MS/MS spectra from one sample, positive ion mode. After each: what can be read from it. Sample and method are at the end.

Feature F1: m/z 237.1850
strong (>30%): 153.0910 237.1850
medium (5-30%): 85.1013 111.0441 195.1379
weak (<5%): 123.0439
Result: Neutral formula C15H24O2 ([M+H]+); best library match 2-n-hexyl-5-n-propylresorcinol, SMILES CCCCCCc1c(O)cc(CCC)cc1O. Isomers are not excluded. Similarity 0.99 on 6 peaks. Retention 303 s.

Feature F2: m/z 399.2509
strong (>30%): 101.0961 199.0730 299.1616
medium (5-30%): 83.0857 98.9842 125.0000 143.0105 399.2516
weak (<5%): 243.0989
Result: Neutral formula C18H39O7P ([M+H]+); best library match Tri(butoxyethyl)phosphate, SMILES C(C)CCOCCOP(=O)(OCCOCCCC)OCCOCCCC. Isomers are not excluded. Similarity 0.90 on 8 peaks. Retention 315 s.

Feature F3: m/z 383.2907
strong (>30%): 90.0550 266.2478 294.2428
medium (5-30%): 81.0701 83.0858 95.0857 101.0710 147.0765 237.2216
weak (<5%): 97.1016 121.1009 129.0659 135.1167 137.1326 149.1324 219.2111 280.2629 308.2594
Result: Fragments: 294.2428 C18H32NO2+, 266.2478 C17H32NO+, 90.0550 C3H8NO2+. Likely formula C21H38N2O4 ([M+H]+, ion C21H39N2O4+). (p = 0.97). Retention 316 s.

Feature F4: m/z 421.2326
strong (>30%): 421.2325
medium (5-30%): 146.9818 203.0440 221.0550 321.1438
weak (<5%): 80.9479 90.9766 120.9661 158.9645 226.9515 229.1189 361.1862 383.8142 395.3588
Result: Likely formula C18H39O7P ([M+Na]+, ion C18H39NaO7P+). (p = 0.98). Retention 316 s.
Possible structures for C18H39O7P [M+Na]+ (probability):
- Tri(butoxyethyl)phosphate, CCCCOCCOP(=O)(OCCOCCCC)OCCOCCCC (0.17)
- none of these (0.83)

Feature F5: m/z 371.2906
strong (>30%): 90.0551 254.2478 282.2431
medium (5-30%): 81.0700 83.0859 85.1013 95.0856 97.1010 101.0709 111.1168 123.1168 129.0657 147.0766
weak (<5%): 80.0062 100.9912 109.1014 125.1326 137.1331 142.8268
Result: Assigned ions: 282.2431 C17H32NO2+, 254.2478 C16H32NO+, 147.0766 C5H11N2O3+, 90.0551 C3H8NO2+. Likely formula C20H38N2O4 ([M+H]+, ion C20H39N2O4+). (p = 0.99). Retention 316 s.
Possible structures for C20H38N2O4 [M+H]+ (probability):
- CCCCCCCCCCCCCCC(=O)NCC(=O)NC(C)C(=O)O (in silico) (0.08)
- CCCCCCCCCCCCCC(=O)NC(C)C(=O)NC(C)C(=O)O (in silico) (0.04)
- none of these (0.88)

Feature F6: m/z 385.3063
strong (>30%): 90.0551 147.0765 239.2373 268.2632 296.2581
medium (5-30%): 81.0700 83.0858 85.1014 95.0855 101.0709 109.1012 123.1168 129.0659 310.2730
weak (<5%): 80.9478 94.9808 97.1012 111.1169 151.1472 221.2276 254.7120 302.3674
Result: Likely formula C21H40N2O4 ([M+H]+, ion C21H41N2O4+). Class: Carboxylic acids and derivatives. (p = 0.99). Retention 326 s.
Possible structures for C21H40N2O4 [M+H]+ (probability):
- 2-[[2-(hexadecanoylamino)acetyl]amino]propanoic acid, CCCCCCCCCCCCCCCC(=O)NCC(=O)NC(C)C(=O)O (in silico) (0.11)
- CCCCCCCCCCCCCCCC(=O)NC(C)C(=O)NCC(=O)O (in silico) (0.04)
- none of these (0.85)

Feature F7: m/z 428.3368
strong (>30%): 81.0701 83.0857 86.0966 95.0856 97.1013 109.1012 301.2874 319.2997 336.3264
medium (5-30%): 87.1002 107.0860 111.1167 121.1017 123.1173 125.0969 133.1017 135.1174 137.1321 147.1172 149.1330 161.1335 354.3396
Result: Assigned ions: 336.3264 C22H42NO+, 319.2997 C22H39O+, 97.1013 C7H13+, 95.0856 C7H11+, 86.0966 C5H12N+, 81.0701 C6H9+. Ion formula C24H46NO5+; adduct and structure open. (p = 0.96). Retention 331 s.

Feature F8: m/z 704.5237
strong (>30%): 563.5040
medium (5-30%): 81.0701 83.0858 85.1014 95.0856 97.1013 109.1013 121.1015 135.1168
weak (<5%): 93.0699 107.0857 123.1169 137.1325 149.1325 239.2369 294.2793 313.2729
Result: Main product ions: 563.5040 C36H67O4+, 95.0856 C7H11+. phosphatidylethanolamine; PE 33:1; C38H74NO8P; [M+H]+. Retention 333 s.

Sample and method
Source: Pseudomonas sp. 1606 and Bacillus
Mass spectrometer: Q Exactive
Preparation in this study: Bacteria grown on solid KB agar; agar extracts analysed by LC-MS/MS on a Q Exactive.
Time: 24 h
Strain: FZB42
Dataset: Pseud Bac interaction
Tags: Bacterial interactions
